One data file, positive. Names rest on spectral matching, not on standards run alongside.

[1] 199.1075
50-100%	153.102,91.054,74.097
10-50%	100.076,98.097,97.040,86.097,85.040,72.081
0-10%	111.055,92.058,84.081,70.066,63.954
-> Ion C9H15N2O3+, likely [M+H]+ of C9H14N2O3; structure open. Likely class: Carboxylic acids and derivatives. Eluted at 168 s.
Annotated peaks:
- 70.066 C4H8N+
- 72.081 C4H10N+
- 74.097 C4H12N+
- 84.081 C5H10N+
- 85.040 C3H5N2O+
- 86.097 C5H12N+
- 91.054 C7H7+
- 97.040 C4H5N2O+
- 98.097 C6H12N+
- 100.076 C5H10NO+ (C4H5NO2 lost)
- 111.055 C5H7N2O+ (C4H8O2 lost)
- 153.102 C8H13N2O+ (CH2O2 lost)

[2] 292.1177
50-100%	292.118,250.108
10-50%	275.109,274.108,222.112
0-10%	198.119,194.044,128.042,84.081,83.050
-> Ion formula C15H18NO5+; adduct and structure open. Eluted at 169 s.
Annotated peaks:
- 84.081 C5H10N+
- 194.044 C9H8NO4+ (C6H10O lost)
- 222.112 C12H16NO3+ (C3H2O2 lost)
- 250.108 C13H16NO4+ (C2H2O lost)
- 274.108 C15H16NO4+ (H2O lost)
- 292.118 precursor

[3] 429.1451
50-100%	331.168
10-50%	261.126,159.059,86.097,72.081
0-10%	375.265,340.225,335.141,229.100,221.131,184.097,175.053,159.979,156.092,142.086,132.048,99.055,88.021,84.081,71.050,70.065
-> Ion C15H30N2O8PS+, likely [M+H]+ of C15H29N2O8PS; structure open. Likely class: Carboxylic acids and derivatives. Eluted at 172 s.
Chance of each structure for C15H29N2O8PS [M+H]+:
- 48% butanoyl-4'-phosphopantetheine, CCCC(=O)SCCNC(=O)CCNC(=O)C(O)C(C)(C)COP(=O)(O)O
- 52% none of these
Annotated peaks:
- 70.065 C4H8N+
- 71.050 C4H7O+
- 72.081 C4H10N+
- 84.081 C5H10N+
- 86.097 C5H12N+
- 88.021 C3H6NS+
- 99.055 C4H7N2O+
- 132.048 C5H10NOS+
- 142.086 C7H12NO2+
- 159.059 C6H11N2OS+
- 184.097 C9H14NO3+
- 331.168 C15H27N2O4S+ (H3PO4 lost)

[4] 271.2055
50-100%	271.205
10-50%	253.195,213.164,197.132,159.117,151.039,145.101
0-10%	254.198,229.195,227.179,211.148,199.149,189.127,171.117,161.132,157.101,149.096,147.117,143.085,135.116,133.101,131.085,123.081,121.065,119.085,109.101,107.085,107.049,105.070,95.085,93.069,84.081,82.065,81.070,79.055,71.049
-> Ion formula C19H27O+; adduct and structure open. Likely class: Steroids and steroid derivatives. Eluted at 173 s.
Annotated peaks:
- 71.049 C4H7O+
- 79.055 C6H7+
- 81.070 C6H9+
- 93.069 C7H9+
- 95.085 C7H11+
- 105.070 C8H9+
- 107.049 C7H7O+
- 107.085 C8H11+
- 109.101 C8H13+
- 119.085 C9H11+
- 121.065 C8H9O+
- 123.081 C8H11O+
- 131.085 C10H11+
- 133.101 C10H13+
- 135.116 C10H15+
- 143.085 C11H11+
- 145.101 C11H13+
- 147.117 C11H15+
- 149.096 C10H13O+
- 157.101 C12H13+
- 159.117 C12H15+
- 161.132 C12H17+
- 171.117 C13H15+
- 189.127 C13H17O+ (C6H10 lost)
- 197.132 C15H17+ (C4H10O lost)
- 211.148 C16H19+ (C3H8O lost)
- 213.164 C16H21+ (C3H6O lost)
- 227.179 C17H23+ (C2H4O lost)
- 229.195 C17H25+ (C2H2O lost)
- 253.195 C19H25+ (H2O lost)
- 271.205 precursor

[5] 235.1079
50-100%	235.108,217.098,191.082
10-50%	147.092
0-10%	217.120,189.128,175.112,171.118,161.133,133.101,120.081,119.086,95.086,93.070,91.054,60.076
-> Ion C12H15N2O3+, likely [M+H]+ of C12H14N2O3; structure open. Eluted at 177 s.
Chance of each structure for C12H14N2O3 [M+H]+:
- 29% 4-(2-hydroxyethyl)-6,7-dimethyl-1H-quinoxaline-2,3-dione, Cc1cc2[nH]c(=O)c(=O)n(CCO)c2cc1C
- 71% none of these
Annotated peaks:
- 91.054 C7H7+
- 93.070 C7H9+
- 95.086 C7H11+
- 119.086 C9H11+
- 120.081 C8H10N+
- 133.101 C10H13+
- 147.092 C9H11N2+ (C3H4O3 lost)
- 191.082 C10H11N2O2+ (C2H4O lost)
- 217.098 C12H13N2O2+ (H2O lost)
- 235.108 precursor

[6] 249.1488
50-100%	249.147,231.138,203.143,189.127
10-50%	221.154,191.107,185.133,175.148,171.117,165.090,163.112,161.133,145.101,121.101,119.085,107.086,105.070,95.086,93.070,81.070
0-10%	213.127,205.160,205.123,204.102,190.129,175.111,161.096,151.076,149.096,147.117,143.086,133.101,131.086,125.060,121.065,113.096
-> Ion formula C15H21O3+; adduct and structure open. Eluted at 177 s.
Annotated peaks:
- 81.070 C6H9+
- 93.070 C7H9+
- 95.086 C7H11+
- 105.070 C8H9+
- 107.086 C8H11+
- 113.096 C7H13O+
- 119.085 C9H11+
- 121.101 C9H13+
- 125.060 C7H9O2+
- 131.086 C10H11+
- 133.101 C10H13+
- 145.101 C11H13+
- 149.096 C10H13O+
- 161.096 C11H13O+ (C4H8O2 lost)
- 161.133 C12H17+ (C3H4O3 lost)
- 163.112 C11H15O+ (C4H6O2 lost)
- 165.090 C10H13O2+ (C5H8O lost)
- 171.117 C13H15+ (C2H6O3 lost)
- 175.111 C12H15O+ (C3H6O2 lost)
- 175.148 C13H19+ (C2H2O3 lost)
- 185.133 C14H17+ (CH2O2 + H2O lost)
- 189.127 C13H17O+ (C2H4O2 lost)
- 191.107 C12H15O2+ (C3H6O lost)
- 203.143 C14H19O+ (CH2O2 lost)
- 205.123 C13H17O2+ (C2H4O lost)
- 213.127 C15H17O+ (2 H2O lost)
- 221.154 C14H21O2+ (CO lost)
- 231.138 C15H19O2+ (H2O lost)
- 249.147 precursor

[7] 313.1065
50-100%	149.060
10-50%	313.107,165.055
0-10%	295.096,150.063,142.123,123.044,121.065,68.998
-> Ion formula C18H17O5+; adduct and structure open. Eluted at 180 s.
Annotated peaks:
- 149.060 C9H9O2+
- 165.055 C9H9O3+
- 295.096 C18H15O4+ (H2O lost)
- 313.107 precursor

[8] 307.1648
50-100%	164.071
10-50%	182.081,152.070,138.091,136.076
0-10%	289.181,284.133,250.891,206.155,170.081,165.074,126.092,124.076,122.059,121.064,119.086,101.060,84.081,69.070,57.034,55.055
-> Ion formula C16H23N2O4+; adduct and structure open. Eluted at 180 s.
Annotated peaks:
- 136.076 C8H10NO+
- 138.091 C8H12NO+
- 152.070 C8H10NO2+
- 164.071 C9H10NO2+
- 182.081 C9H12NO3+
- 206.155 C13H20NO+

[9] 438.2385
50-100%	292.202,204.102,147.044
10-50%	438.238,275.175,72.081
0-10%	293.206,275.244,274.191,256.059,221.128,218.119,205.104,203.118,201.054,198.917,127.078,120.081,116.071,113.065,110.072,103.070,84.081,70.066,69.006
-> Formula C25H31N3O4, ion [M+H]+. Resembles Dicoumaroyl Spermidine (O=C(C=Cc1ccc(O)cc1)NCCCCNCCCNC(=O)C=Cc1ccc(O)cc1) but not peak for peak; possibly an isomer. (Benzenoids > Benzene and substituted derivatives). Eluted at 181 s.
Annotated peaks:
- 72.081 C4H10N+
- 147.044 C9H7O2+
- 203.118 C12H15N2O+
- 204.102 C12H14NO2+
- 221.128 C12H17N2O2+
- 274.191 C16H24N3O+
- 275.175 C16H23N2O2+
- 292.202 C16H26N3O2+
- 438.238 precursor

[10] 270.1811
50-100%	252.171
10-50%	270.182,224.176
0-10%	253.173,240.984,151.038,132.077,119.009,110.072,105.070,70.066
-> Ion C13H24N3O3+, likely [M+H]+ of C13H23N3O3; structure open. Eluted at 181 s.
Annotated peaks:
- 70.066 C4H8N+
- 105.070 C8H9+
- 110.072 C5H8N3+
- 132.077 C4H10N3O2+
- 224.176 C12H22N3O+ (CH2O2 lost)
- 252.171 C13H22N3O2+ (H2O lost)
- 270.182 precursor

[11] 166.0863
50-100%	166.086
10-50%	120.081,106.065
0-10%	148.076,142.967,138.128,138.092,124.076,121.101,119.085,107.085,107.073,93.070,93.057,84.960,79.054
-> Ion formula C9H12NO2+; adduct and structure open. Eluted at 181 s.
Annotated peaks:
- 106.065 C7H8N+ (C2H4O2 lost)
- 107.073 C7H9N+•
- 107.085 C8H11+ (CHNO2 lost)
- 120.081 C8H10N+ (CH2O2 lost)
- 148.076 C9H10NO+ (H2O lost)
- 166.086 precursor

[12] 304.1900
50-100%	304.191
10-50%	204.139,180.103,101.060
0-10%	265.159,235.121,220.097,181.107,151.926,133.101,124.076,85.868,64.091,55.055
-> Tentative composition C18H26NO3+. Eluted at 182 s.
Annotated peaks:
- 55.055 C4H7+
- 101.060 C5H9O2+
- 124.076 C7H10NO+
- 133.101 C10H13+
- 180.103 C10H14NO2+
- 204.139 C13H18NO+
- 220.097 C12H14NO3+ (C6H12 lost)
- 235.121 C13H17NO3+•
- 304.191 precursor

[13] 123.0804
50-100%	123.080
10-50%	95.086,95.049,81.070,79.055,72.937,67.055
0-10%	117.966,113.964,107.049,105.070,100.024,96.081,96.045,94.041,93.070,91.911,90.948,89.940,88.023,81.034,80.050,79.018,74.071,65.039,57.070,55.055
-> Ion formula C8H11O+; adduct and structure open. Eluted at 182 s.
Annotated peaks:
- 55.055 C4H7+ (C4H4O lost)
- 67.055 C5H7+ (C3H4O lost)
- 79.018 C5H3O+ (C3H8 lost)
- 79.055 C6H7+ (C2H4O lost)
- 81.034 C5H5O+ (C3H6 lost)
- 81.070 C6H9+ (C2H2O lost)
- 93.070 C7H9+ (CH2O lost)
- 95.049 C6H7O+ (C2H4 lost)
- 95.086 C7H11+ (CO lost)
- 105.070 C8H9+ (H2O lost)
- 123.080 precursor

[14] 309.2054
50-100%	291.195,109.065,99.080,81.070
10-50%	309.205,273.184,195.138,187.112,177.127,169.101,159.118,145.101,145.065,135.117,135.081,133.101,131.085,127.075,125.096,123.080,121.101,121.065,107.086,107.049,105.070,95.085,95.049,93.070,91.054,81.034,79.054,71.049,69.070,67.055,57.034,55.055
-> Ion formula C18H29O4+; adduct and structure open. Eluted at 183 s.
Annotated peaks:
- 55.055 C4H7+
- 57.034 C3H5O+
- 67.055 C5H7+
- 69.070 C5H9+
- 71.049 C4H7O+
- 79.054 C6H7+
- 81.034 C5H5O+
- 81.070 C6H9+
- 91.054 C7H7+
- 93.070 C7H9+
- 95.049 C6H7O+
- 95.085 C7H11+
- 99.080 C6H11O+
- 105.070 C8H9+
- 107.049 C7H7O+
- 107.086 C8H11+
- 109.065 C7H9O+
- 121.065 C8H9O+
- 121.101 C9H13+
- 123.080 C8H11O+
- 125.096 C8H13O+
- 127.075 C7H11O2+
- 131.085 C10H11+
- 133.101 C10H13+
- 135.081 C9H11O+
- 135.117 C10H15+
- 145.065 C10H9O+
- 145.101 C11H13+
- 159.118 C12H15+
- 169.101 C13H13+
- 177.127 C12H17O+
- 195.138 C12H19O2+
- 273.184 C18H25O2+ (2 H2O lost)
- 291.195 C18H27O3+ (H2O lost)
- 309.205 precursor

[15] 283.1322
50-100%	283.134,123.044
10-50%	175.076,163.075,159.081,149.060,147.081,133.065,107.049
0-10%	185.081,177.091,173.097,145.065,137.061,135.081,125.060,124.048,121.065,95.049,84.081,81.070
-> Ion formula C18H19O3+; adduct and structure open. Eluted at 186 s.
Annotated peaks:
- 107.049 C7H7O+
- 121.065 C8H9O+
- 123.044 C7H7O2+
- 133.065 C9H9O+
- 147.081 C10H11O+
- 149.060 C9H9O2+
- 159.081 C11H11O+
- 163.075 C10H11O2+
- 173.097 C12H13O+
- 175.076 C11H11O2+
- 283.134 precursor

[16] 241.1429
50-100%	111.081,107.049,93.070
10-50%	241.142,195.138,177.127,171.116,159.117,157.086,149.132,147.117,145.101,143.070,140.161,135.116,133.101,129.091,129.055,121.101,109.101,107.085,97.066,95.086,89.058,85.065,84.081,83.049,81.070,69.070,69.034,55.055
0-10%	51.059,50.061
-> Level 4: C13H21O4+. Eluted at 186 s.
Annotated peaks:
- 55.055 C4H7+
- 69.034 C4H5O+
- 69.070 C5H9+
- 81.070 C6H9+
- 83.049 C5H7O+
- 85.065 C5H9O+
- 93.070 C7H9+
- 95.086 C7H11+
- 97.066 C6H9O+
- 107.049 C7H7O+
- 107.085 C8H11+
- 109.101 C8H13+
- 111.081 C7H11O+
- 121.101 C9H13+
- 129.055 C6H9O3+
- 129.091 C7H13O2+
- 133.101 C10H13+
- 135.116 C10H15+
- 143.070 C7H11O3+ (C6H10O lost)
- 145.101 C11H13+ (C2H8O4 lost)
- 147.117 C11H15+ (C2H6O4 lost)
- 149.132 C11H17+ (C2H4O4 lost)
- 157.086 C8H13O3+ (C5H8O lost)
- 159.117 C12H15+ (CH6O4 lost)
- 177.127 C12H17O+ (CH2O2 + H2O lost)
- 195.138 C12H19O2+ (CH2O2 lost)
- 241.142 precursor

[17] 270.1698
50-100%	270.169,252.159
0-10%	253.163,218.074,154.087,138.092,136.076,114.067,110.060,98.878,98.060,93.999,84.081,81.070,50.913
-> Ion formula C14H24NO4+; adduct and structure open. Eluted at 187 s.
Chance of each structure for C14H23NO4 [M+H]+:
- 13% O=C(O)CCCCCCCC(=O)C=CC=NCCO
- 3% CCCCCCCC(O)=C1C(=O)C(CCO)N=C1O (in silico)
- 84% none of these
Annotated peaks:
- 84.081 C5H10N+
- 110.060 C6H8NO+
- 138.092 C8H12NO+
- 252.159 C14H22NO3+ (H2O lost)
- 270.169 precursor

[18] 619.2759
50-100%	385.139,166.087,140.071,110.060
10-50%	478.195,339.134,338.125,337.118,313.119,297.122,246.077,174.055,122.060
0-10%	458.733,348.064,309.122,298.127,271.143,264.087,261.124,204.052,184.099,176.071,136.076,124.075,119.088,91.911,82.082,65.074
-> Ion C33H39N4O8+, likely [M+H]+ of C33H38N4O8; structure open. Likely class: Tetrapyrroles and derivatives. Eluted at 188 s.
Annotated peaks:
- 110.060 C6H8NO+
- 122.060 C7H8NO+
- 124.075 C7H10NO+
- 136.076 C8H10NO+
- 140.071 C7H10NO2+
- 166.087 C9H12NO2+
- 174.055 C10H8NO2+
- 176.071 C10H10NO2+
- 246.077 C13H12NO4+
- 261.124 C14H17N2O3+
- 264.087 C13H14NO5+
- 271.143 C16H19N2O2+
- 297.122 C17H17N2O3+
- 309.122 C18H17N2O3+
- 313.119 C17H17N2O4+
- 337.118 C19H17N2O4+
- 338.125 C16H20NO7+
- 339.134 C19H19N2O4+
- 385.139 C20H21N2O6+
- 478.195 C26H28N3O6+

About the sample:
Organism or sample type: Mus musculus
Acquired on: Q Exactive
Strain: C57BL/6N
Social defeat: SD
Latitude and longitude as deposited: 40.10 N, 107.25 W
Treatment: heat-killed Mycobacterium vaccae immunization (vs vehicle)
Material: feces
Time: day 62
Setting: normal light:dark cycle
Method: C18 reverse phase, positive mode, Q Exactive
Project: ONR Primary - Stool
